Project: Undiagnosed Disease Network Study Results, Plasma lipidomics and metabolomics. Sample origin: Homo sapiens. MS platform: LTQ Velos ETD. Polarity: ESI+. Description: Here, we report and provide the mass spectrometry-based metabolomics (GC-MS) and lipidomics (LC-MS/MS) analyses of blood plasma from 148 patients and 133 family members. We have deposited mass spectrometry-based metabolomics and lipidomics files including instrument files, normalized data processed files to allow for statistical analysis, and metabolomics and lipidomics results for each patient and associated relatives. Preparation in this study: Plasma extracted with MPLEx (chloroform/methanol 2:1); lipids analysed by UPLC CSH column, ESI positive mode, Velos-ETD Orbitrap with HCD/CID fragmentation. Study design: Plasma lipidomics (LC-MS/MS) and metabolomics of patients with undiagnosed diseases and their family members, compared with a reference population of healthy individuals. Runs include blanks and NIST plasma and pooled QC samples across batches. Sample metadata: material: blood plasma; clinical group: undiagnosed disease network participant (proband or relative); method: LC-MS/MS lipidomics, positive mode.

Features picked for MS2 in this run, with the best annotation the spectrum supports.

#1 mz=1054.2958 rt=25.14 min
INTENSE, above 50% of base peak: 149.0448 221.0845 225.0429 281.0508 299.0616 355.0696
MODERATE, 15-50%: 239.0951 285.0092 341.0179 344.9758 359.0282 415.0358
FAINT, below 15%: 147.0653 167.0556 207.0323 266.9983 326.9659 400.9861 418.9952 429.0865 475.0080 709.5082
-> Not annotated.

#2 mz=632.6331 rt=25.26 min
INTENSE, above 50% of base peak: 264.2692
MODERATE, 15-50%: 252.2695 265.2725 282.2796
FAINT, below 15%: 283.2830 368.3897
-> Ion formula C42H82NO2+; adduct and structure open. Class: Sphingolipids. Confidence 1.00.
Peak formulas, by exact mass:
368.3897 C24H50NO+
282.2796 C18H36NO+
264.2692 C18H34N+
252.2695 C17H34N+

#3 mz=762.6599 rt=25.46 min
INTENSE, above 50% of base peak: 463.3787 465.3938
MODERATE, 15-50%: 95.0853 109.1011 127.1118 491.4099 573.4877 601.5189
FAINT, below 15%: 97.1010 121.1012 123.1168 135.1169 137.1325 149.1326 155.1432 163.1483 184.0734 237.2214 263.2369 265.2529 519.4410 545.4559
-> Level 3: TG 44:3 | C47H84O6 | [M+NH4]+. Only the total of carbons and double bonds is known.
Peak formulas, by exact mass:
601.5189 C39H69O4+
573.4877 C37H65O4+
545.4559 C35H61O4+
519.4410 C33H59O4+
491.4099 C31H55O4+
465.3938 C29H53O4+
463.3787 C29H51O4+
265.2529 C18H33O+
263.2369 C18H31O+
237.2214 C16H29O+
163.1483 C12H19+
155.1432 C10H19O+
149.1326 C11H17+
137.1325 C10H17+
135.1169 C10H15+
127.1118 C8H15O+
123.1168 C9H15+
121.1012 C9H13+
109.1011 C8H13+
97.1010 C7H13+
95.0853 C7H11+

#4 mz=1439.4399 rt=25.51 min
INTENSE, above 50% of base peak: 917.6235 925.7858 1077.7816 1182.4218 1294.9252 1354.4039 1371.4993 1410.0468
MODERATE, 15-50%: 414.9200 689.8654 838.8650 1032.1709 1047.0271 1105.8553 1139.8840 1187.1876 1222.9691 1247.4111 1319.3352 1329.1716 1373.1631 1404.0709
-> Not annotated.

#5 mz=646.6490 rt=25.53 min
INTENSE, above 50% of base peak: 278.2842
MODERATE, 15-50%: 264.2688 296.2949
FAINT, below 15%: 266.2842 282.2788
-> Level 3: Cer 43:1;O2 | C43H85NO3 | [M+H-H2O]+.
Peak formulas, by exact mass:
296.2949 C19H38NO+
282.2788 C18H36NO+
278.2842 C19H36N+
266.2842 C18H36N+
264.2688 C18H34N+

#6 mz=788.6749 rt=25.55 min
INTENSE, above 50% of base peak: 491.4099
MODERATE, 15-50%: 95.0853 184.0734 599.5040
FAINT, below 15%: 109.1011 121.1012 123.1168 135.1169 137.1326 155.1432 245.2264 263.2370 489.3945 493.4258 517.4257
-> [M+NH4]+ of TG 46:4, C49H86O6 (rule-based lipid annotation).
Peak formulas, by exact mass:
599.5040 C39H67O4+
517.4257 C33H57O4+
493.4258 C31H57O4+
491.4099 C31H55O4+
489.3945 C31H53O4+
263.2370 C18H31O+
245.2264 C18H29+
155.1432 C10H19O+
137.1326 C10H17+
135.1169 C10H15+
123.1168 C9H15+
121.1012 C9H13+
109.1011 C8H13+
95.0853 C7H11+

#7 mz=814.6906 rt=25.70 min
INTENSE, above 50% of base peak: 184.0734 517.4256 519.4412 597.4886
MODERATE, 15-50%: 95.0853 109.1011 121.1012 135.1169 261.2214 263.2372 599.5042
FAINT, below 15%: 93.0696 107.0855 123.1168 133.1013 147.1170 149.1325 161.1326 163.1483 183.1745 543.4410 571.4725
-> triacylglycerol; TG 48:5; C51H88O6; [M+NH4]+. Sum composition; the individual chains are not resolved.
Peak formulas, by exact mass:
599.5042 C39H67O4+
597.4886 C39H65O4+
571.4725 C37H63O4+
543.4410 C35H59O4+
519.4412 C33H59O4+
517.4256 C33H57O4+
263.2372 C18H31O+
261.2214 C18H29O+
183.1745 C12H23O+
163.1483 C12H19+
161.1326 C12H17+
149.1325 C11H17+
147.1170 C11H15+
135.1169 C10H15+
133.1013 C10H13+
123.1168 C9H15+
121.1012 C9H13+
109.1011 C8H13+
107.0855 C8H11+
95.0853 C7H11+
93.0696 C7H9+

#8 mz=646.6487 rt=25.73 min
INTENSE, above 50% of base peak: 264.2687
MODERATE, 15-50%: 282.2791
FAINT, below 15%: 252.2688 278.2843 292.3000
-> Level 3: Cer 18:1;O2/25:0 | C43H85NO3 | [M+H-H2O]+.
Peak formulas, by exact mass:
292.3000 C20H38N+
282.2791 C18H36NO+
278.2843 C19H36N+
264.2687 C18H34N+
252.2688 C17H34N+

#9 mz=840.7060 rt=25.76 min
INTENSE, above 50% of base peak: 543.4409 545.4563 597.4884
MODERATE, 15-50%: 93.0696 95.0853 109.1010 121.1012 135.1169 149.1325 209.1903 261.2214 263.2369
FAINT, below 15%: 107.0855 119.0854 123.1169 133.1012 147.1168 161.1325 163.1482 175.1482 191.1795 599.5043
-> triacylglycerol; TG 50:6; C53H90O6; [M+NH4]+. Only the total of carbons and double bonds is known.
Peak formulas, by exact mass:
599.5043 C39H67O4+
597.4884 C39H65O4+
545.4563 C35H61O4+
543.4409 C35H59O4+
263.2369 C18H31O+
261.2214 C18H29O+
209.1903 C14H25O+
191.1795 C14H23+
175.1482 C13H19+
163.1482 C12H19+
161.1325 C12H17+
149.1325 C11H17+
147.1168 C11H15+
135.1169 C10H15+
133.1012 C10H13+
123.1169 C9H15+
121.1012 C9H13+
119.0854 C9H11+
109.1010 C8H13+
107.0855 C8H11+
95.0853 C7H11+
93.0696 C7H9+

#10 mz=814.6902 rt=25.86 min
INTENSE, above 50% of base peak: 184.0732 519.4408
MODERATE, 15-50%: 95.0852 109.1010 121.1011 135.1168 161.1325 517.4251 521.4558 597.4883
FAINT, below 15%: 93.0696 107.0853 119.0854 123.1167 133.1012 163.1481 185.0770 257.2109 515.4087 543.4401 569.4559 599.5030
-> Lipid: TG 48:5 (C51H88O6, [M+NH4]+).
Peak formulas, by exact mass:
599.5030 C39H67O4+
597.4883 C39H65O4+
569.4559 C37H61O4+
543.4401 C35H59O4+
521.4558 C33H61O4+
519.4408 C33H59O4+
517.4251 C33H57O4+
515.4087 C33H55O4+
257.2109 C15H29O3+
163.1481 C12H19+
161.1325 C12H17+
135.1168 C10H15+
133.1012 C10H13+
123.1167 C9H15+
121.1011 C9H13+
119.0854 C9H11+
109.1010 C8H13+
107.0853 C8H11+
95.0852 C7H11+
93.0696 C7H9+

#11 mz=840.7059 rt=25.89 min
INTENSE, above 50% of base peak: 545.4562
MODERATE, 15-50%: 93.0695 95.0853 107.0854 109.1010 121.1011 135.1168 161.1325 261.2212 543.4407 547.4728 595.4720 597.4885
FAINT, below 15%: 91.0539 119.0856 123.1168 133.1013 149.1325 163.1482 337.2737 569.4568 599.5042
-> [M+NH4]+ of TG 50:6, C53H90O6 (rule-based lipid annotation).
Peak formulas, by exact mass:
599.5042 C39H67O4+
597.4885 C39H65O4+
595.4720 C39H63O4+
569.4568 C37H61O4+
547.4728 C35H63O4+
545.4562 C35H61O4+
543.4407 C35H59O4+
337.2737 C21H37O3+
261.2212 C18H29O+
163.1482 C12H19+
161.1325 C12H17+
149.1325 C11H17+
135.1168 C10H15+
133.1013 C10H13+
123.1168 C9H15+
121.1011 C9H13+
119.0856 C9H11+
109.1010 C8H13+
107.0854 C8H11+
95.0853 C7H11+
93.0695 C7H9+
91.0539 C7H7+

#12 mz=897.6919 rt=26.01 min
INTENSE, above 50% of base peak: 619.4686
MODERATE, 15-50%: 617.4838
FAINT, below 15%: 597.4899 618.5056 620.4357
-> Ion formula probably C57H94NaO6+.
Peak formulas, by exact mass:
619.4686 C39H64NaO4+
597.4899 C39H65O4+

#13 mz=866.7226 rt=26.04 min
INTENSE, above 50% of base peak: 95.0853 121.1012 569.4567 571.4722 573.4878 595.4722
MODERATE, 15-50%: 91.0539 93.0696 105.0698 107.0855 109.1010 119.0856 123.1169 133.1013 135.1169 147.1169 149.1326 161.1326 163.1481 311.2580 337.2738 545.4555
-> triacylglycerol; TG 52:7; C55H92O6; [M+NH4]+. Sum composition; the individual chains are not resolved.
Peak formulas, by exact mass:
595.4722 C39H63O4+
573.4878 C37H65O4+
571.4722 C37H63O4+
569.4567 C37H61O4+
545.4555 C35H61O4+
337.2738 C21H37O3+
311.2580 C19H35O3+
163.1481 C12H19+
161.1326 C12H17+
149.1326 C11H17+
147.1169 C11H15+
135.1169 C10H15+
133.1013 C10H13+
123.1169 C9H15+
121.1012 C9H13+
119.0856 C9H11+
109.1010 C8H13+
107.0855 C8H11+
105.0698 C8H9+
95.0853 C7H11+
93.0696 C7H9+
91.0539 C7H7+

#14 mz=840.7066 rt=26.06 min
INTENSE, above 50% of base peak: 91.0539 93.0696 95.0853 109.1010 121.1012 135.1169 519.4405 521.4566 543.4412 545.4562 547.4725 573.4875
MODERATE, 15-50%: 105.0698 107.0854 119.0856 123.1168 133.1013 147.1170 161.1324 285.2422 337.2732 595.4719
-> triacylglycerol; TG 50:6; C53H90O6; [M+NH4]+.
Peak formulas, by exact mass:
595.4719 C39H63O4+
573.4875 C37H65O4+
547.4725 C35H63O4+
545.4562 C35H61O4+
543.4412 C35H59O4+
521.4566 C33H61O4+
519.4405 C33H59O4+
337.2732 C21H37O3+
285.2422 C17H33O3+
161.1324 C12H17+
147.1170 C11H15+
135.1169 C10H15+
133.1013 C10H13+
123.1168 C9H15+
121.1012 C9H13+
119.0856 C9H11+
109.1010 C8H13+
107.0854 C8H11+
105.0698 C8H9+
95.0853 C7H11+
93.0696 C7H9+
91.0539 C7H7+

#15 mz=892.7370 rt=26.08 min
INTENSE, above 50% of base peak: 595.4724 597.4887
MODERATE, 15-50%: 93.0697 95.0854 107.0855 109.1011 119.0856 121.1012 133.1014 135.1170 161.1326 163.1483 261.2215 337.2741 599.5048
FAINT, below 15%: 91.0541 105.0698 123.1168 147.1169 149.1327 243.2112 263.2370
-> Lipid: TG 54:8 (C57H94O6, [M+NH4]+).
Peak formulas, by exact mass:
599.5048 C39H67O4+
597.4887 C39H65O4+
595.4724 C39H63O4+
337.2741 C21H37O3+
263.2370 C18H31O+
261.2215 C18H29O+
243.2112 C18H27+
163.1483 C12H19+
161.1326 C12H17+
149.1327 C11H17+
147.1169 C11H15+
135.1170 C10H15+
133.1014 C10H13+
123.1168 C9H15+
121.1012 C9H13+
119.0856 C9H11+
109.1011 C8H13+
107.0855 C8H11+
105.0698 C8H9+
95.0854 C7H11+
93.0697 C7H9+
91.0541 C7H7+

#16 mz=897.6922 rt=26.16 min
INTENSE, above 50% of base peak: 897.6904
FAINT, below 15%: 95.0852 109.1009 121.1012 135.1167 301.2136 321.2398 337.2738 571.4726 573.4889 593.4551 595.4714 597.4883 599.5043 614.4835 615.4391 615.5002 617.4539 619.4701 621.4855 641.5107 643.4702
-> C57H94NaO6+; most likely C57H94O6 as [M+Na]+. No structure assigned. Class: Glycerolipids. Confidence 0.91.
Peak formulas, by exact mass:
897.6904 precursor
615.5002 C39H67O5+
599.5043 C39H67O4+
597.4883 C39H65O4+
573.4889 C37H65O4+
571.4726 C37H63O4+
337.2738 C21H37O3+
321.2398 C18H34NaO3+
301.2136 C18H30NaO2+
135.1167 C10H15+
121.1012 C9H13+
109.1009 C8H13+
95.0852 C7H11+

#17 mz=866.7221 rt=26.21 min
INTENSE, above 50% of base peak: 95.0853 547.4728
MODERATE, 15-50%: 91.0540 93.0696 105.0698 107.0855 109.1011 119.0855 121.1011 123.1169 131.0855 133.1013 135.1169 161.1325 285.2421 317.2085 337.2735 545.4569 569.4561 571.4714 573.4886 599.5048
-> triacylglycerol; TG 52:7; C55H92O6; [M+NH4]+.
Peak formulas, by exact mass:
599.5048 C39H67O4+
573.4886 C37H65O4+
571.4714 C37H63O4+
569.4561 C37H61O4+
547.4728 C35H63O4+
545.4569 C35H61O4+
337.2735 C21H37O3+
285.2421 C17H33O3+
161.1325 C12H17+
135.1169 C10H15+
133.1013 C10H13+
131.0855 C10H11+
123.1169 C9H15+
121.1011 C9H13+
119.0855 C9H11+
109.1011 C8H13+
107.0855 C8H11+
105.0698 C8H9+
95.0853 C7H11+
93.0696 C7H9+
91.0540 C7H7+

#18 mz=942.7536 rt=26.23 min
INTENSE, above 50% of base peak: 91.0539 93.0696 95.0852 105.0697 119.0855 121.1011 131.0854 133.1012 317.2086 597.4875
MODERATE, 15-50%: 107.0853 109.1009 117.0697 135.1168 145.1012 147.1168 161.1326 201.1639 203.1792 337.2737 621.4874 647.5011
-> triacylglycerol; TG 58:11; C61H96O6; [M+NH4]+. Only the total of carbons and double bonds is known.
Peak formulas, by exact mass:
647.5011 C43H67O4+
621.4874 C41H65O4+
597.4875 C39H65O4+
337.2737 C21H37O3+
203.1792 C15H23+
201.1639 C15H21+
161.1326 C12H17+
147.1168 C11H15+
145.1012 C11H13+
135.1168 C10H15+
133.1012 C10H13+
131.0854 C10H11+
121.1011 C9H13+
119.0855 C9H11+
117.0697 C9H9+
109.1009 C8H13+
107.0853 C8H11+
105.0697 C8H9+
95.0852 C7H11+
93.0696 C7H9+
91.0539 C7H7+

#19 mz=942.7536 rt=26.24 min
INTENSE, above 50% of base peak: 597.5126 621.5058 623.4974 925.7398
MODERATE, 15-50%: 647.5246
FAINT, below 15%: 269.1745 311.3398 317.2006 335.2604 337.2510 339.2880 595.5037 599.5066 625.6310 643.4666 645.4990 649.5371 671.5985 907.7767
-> Ion formula C61H100NO6+; adduct and structure open. Class: Glycerolipids. Confidence 0.93.
Peak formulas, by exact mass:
671.5985 C44H79O4+
649.5371 C40H73O6+
647.5246 C40H71O6+
645.4990 C39H67NO6+•
621.5058 C38H69O6+
597.5126 C39H67NO3+•
339.2880 C21H39O3+
337.2510 C24H33O+
269.1745 C15H25O4+

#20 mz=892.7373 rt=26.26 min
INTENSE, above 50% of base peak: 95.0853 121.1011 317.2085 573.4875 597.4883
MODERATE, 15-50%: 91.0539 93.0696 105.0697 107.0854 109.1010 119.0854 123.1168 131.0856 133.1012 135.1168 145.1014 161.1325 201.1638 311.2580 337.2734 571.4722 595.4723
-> triacylglycerol; TG 54:8; C57H94O6; [M+NH4]+.
Peak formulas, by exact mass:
597.4883 C39H65O4+
595.4723 C39H63O4+
573.4875 C37H65O4+
571.4722 C37H63O4+
337.2734 C21H37O3+
311.2580 C19H35O3+
201.1638 C15H21+
161.1325 C12H17+
145.1014 C11H13+
135.1168 C10H15+
133.1012 C10H13+
131.0856 C10H11+
123.1168 C9H15+
121.1011 C9H13+
119.0854 C9H11+
109.1010 C8H13+
107.0854 C8H11+
105.0697 C8H9+
95.0853 C7H11+
93.0696 C7H9+
91.0539 C7H7+

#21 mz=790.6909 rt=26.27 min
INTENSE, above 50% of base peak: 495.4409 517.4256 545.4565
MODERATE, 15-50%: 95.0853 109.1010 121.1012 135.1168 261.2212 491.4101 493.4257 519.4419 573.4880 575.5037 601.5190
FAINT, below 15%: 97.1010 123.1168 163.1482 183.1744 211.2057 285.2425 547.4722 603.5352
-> [M+NH4]+ of TG 46:3, C49H88O6 (rule-based lipid annotation). Sum composition; the individual chains are not resolved.
Peak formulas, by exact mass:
603.5352 C39H71O4+
601.5190 C39H69O4+
575.5037 C37H67O4+
573.4880 C37H65O4+
547.4722 C35H63O4+
545.4565 C35H61O4+
519.4419 C33H59O4+
517.4256 C33H57O4+
495.4409 C31H59O4+
493.4257 C31H57O4+
491.4101 C31H55O4+
285.2425 C17H33O3+
261.2212 C18H29O+
211.2057 C14H27O+
183.1744 C12H23O+
163.1482 C12H19+
135.1168 C10H15+
123.1168 C9H15+
121.1012 C9H13+
109.1010 C8H13+
97.1010 C7H13+
95.0853 C7H11+

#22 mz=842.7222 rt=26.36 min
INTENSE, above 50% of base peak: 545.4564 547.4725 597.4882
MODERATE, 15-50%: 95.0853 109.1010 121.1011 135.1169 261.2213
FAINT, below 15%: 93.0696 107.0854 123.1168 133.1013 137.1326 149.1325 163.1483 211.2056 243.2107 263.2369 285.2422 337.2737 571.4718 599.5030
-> [M+NH4]+ of TG 50:5, C53H92O6 (rule-based lipid annotation).
Peak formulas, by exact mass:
599.5030 C39H67O4+
597.4882 C39H65O4+
571.4718 C37H63O4+
547.4725 C35H63O4+
545.4564 C35H61O4+
337.2737 C21H37O3+
285.2422 C17H33O3+
263.2369 C18H31O+
261.2213 C18H29O+
243.2107 C18H27+
211.2056 C14H27O+
163.1483 C12H19+
149.1325 C11H17+
137.1326 C10H17+
135.1169 C10H15+
133.1013 C10H13+
123.1168 C9H15+
121.1011 C9H13+
109.1010 C8H13+
107.0854 C8H11+
95.0853 C7H11+
93.0696 C7H9+

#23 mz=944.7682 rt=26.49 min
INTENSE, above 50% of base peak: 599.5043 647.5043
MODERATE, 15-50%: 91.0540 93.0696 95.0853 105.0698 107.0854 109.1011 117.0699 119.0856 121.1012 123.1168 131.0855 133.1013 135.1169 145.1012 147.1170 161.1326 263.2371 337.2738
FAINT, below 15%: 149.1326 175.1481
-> triacylglycerol; TG 58:10; C61H98O6; [M+NH4]+. Only the total of carbons and double bonds is known.
Peak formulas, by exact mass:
647.5043 C43H67O4+
599.5043 C39H67O4+
337.2738 C21H37O3+
263.2371 C18H31O+
175.1481 C13H19+
161.1326 C12H17+
149.1326 C11H17+
147.1170 C11H15+
145.1012 C11H13+
135.1169 C10H15+
133.1013 C10H13+
131.0855 C10H11+
123.1168 C9H15+
121.1012 C9H13+
119.0856 C9H11+
117.0699 C9H9+
109.1011 C8H13+
107.0854 C8H11+
105.0698 C8H9+
95.0853 C7H11+
93.0696 C7H9+
91.0540 C7H7+

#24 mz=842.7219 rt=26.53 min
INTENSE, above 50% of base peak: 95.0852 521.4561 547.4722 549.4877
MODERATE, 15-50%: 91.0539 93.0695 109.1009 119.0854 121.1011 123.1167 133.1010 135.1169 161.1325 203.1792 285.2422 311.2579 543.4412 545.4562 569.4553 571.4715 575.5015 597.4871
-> [M+NH4]+ of TG 50:5, C53H92O6 (rule-based lipid annotation). Sum composition; the individual chains are not resolved.
Peak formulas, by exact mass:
597.4871 C39H65O4+
575.5015 C37H67O4+
571.4715 C37H63O4+
569.4553 C37H61O4+
549.4877 C35H65O4+
547.4722 C35H63O4+
545.4562 C35H61O4+
543.4412 C35H59O4+
521.4561 C33H61O4+
311.2579 C19H35O3+
285.2422 C17H33O3+
203.1792 C15H23+
161.1325 C12H17+
135.1169 C10H15+
133.1010 C10H13+
123.1167 C9H15+
121.1011 C9H13+
119.0854 C9H11+
109.1009 C8H13+
95.0852 C7H11+
93.0695 C7H9+
91.0539 C7H7+

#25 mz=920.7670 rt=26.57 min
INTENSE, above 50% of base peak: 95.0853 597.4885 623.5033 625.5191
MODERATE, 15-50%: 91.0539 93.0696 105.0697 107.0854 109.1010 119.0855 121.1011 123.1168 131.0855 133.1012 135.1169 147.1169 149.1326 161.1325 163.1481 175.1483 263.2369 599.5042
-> triacylglycerol; TG 56:8; C59H98O6; [M+NH4]+. Only the total of carbons and double bonds is known.
Peak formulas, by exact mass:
625.5191 C41H69O4+
623.5033 C41H67O4+
599.5042 C39H67O4+
597.4885 C39H65O4+
263.2369 C18H31O+
175.1483 C13H19+
163.1481 C12H19+
161.1325 C12H17+
149.1326 C11H17+
147.1169 C11H15+
135.1169 C10H15+
133.1012 C10H13+
131.0855 C10H11+
123.1168 C9H15+
121.1011 C9H13+
119.0855 C9H11+
109.1010 C8H13+
107.0854 C8H11+
105.0697 C8H9+
95.0853 C7H11+
93.0696 C7H9+
91.0539 C7H7+
